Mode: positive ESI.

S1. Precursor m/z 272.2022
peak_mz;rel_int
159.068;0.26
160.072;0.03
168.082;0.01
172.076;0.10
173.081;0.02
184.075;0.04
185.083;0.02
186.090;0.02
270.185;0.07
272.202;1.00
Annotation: Ion formula C18H26NO+; adduct and structure open. Likely class: Quinolines and derivatives. (p = 1.00). Observed at 6.9 min.
Assigned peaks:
  159.068 C10H9NO+•
  172.076 C11H10NO+
  186.090 C12H12NO+
  272.202 C18H26NO+ (precursor)

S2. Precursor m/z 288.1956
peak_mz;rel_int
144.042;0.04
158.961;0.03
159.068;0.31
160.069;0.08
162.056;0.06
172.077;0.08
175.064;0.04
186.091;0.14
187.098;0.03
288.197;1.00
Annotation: Ion formula C18H26NO2+; adduct and structure open. Likely class: Quinolines and derivatives. (p = 1.00). Observed at 7.0 min.
Assigned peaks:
  159.068 C10H9NO+•
  162.056 C9H8NO2+
  175.064 C10H9NO2+•
  186.091 C12H12NO+
  288.197 C18H26NO2+ (precursor)

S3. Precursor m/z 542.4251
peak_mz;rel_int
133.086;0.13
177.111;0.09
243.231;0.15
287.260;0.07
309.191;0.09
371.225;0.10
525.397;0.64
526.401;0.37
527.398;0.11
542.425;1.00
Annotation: C27H60NO9+; most likely C27H56O9 as [M+NH4]+. No structure assigned. Likely class: Organooxygen compounds. (p = 0.99). Observed at 8.2 min.
Assigned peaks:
  133.086 C6H13O3+
  177.111 C8H17O4+
  243.231 C15H31O2+
  287.260 C17H35O3+
  525.397 C27H57O9+
  542.425 C27H60NO9+ (precursor)
Structure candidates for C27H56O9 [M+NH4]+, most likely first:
  CCCCCCCCCCCOCCOCCOCCOCCOCCOCCOCCOCCO, p=0.44
  CC(C)CCCCCCCCOCCOCCOCCOCCOCCOCCOCCOCCO (in silico), p=0.03
  none of these, p=0.53

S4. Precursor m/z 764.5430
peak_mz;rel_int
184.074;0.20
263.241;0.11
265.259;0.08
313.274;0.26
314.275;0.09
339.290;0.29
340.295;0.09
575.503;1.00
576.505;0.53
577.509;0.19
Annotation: Level 3: PG 34:2 | C40H75O10P | [M+NH4]+. Only the total of carbons and double bonds is known. Observed at 12.8 min.
Assigned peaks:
  313.274 C19H37O3+
  339.290 C21H39O3+
  575.503 C37H67O4+

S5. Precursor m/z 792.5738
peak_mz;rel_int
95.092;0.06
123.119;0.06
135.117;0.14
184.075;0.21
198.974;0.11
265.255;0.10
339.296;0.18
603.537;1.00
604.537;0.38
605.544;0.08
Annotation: Level 3: PG 36:2 | C42H79O10P | [M+NH4]+. Only the total of carbons and double bonds is known. Observed at 14.1 min.
Assigned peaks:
  135.117 C10H15+
  265.255 C18H33O+
  603.537 C39H71O4+

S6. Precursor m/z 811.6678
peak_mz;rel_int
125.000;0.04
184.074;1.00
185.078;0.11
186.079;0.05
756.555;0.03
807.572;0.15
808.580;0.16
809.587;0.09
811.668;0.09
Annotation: Lipid: SM 42:3;O2 (C47H91N2O6P, [M+H]+). Observed at 16.0 min.
Assigned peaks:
  125.000 C2H6O4P+
  811.668 C47H92N2O6P+ (precursor)

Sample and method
Sample origin: Homo sapiens
Acquired on: maXis
Study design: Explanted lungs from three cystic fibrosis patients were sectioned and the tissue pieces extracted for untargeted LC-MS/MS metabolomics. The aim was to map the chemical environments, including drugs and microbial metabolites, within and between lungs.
Extract: ethyl acetate:methanol:water 2:2:1
Material: lung tissue
Clinical group: cystic fibrosis
Title: Cystic Fibrosis Human lung tissue
Keywords: cystic fibrosis, human tissue, lung
